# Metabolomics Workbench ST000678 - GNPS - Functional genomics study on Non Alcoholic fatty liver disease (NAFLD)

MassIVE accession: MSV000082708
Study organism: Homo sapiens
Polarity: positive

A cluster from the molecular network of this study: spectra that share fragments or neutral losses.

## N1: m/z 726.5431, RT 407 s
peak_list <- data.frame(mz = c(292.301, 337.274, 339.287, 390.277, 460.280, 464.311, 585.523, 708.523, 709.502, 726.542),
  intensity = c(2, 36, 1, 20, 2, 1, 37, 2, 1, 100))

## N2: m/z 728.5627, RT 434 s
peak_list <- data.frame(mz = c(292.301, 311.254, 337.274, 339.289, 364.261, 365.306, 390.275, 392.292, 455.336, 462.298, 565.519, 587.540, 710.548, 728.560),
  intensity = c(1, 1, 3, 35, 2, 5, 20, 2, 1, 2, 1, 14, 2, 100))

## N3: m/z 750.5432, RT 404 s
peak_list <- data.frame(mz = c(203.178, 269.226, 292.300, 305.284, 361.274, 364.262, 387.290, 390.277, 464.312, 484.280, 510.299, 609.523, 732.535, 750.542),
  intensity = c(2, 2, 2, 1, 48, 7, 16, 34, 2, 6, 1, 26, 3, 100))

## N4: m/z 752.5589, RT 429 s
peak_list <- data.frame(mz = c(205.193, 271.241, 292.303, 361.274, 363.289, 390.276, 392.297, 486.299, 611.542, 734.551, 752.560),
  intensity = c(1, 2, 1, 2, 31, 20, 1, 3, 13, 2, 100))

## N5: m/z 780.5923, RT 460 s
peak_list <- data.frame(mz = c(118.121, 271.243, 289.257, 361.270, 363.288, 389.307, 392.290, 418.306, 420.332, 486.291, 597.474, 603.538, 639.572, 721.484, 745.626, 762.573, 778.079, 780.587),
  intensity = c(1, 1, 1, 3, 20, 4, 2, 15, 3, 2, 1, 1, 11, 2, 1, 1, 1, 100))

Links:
N2 to N4: +23.996, +C2
N1 to N4: +26.016, +C2H2
N3 to N4: +2.016, +H2
N4 to N5: +28.033, +C2H4

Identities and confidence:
N4: Likely formula C43H78NO7P ([M+H]+, ion C43H79NO7P+). Class: Glycerophospholipids.
N2: [M+H]+ of PE O-36:3, C41H78NO7P.
N1: [M+H]+ of PE O-36:4, C41H76NO7P. Confidence 0.99.
N3: Likely formula C43H76NO7P ([M+H]+, ion C43H77NO7P+). Class: Glycerophospholipids. Confidence 0.99.
N5: Fragment formulas: 639.572 C43H75O3+, 418.306 C22H45NO4P+, 392.290 C20H43NO4P+, 389.307 C25H41O3+, 363.288 C23H39O3+, 271.243 C20H31+. Likely formula C45H82NO7P ([M+H]+, ion C45H83NO7P+). Class: Glycerophospholipids. Confidence 0.96.
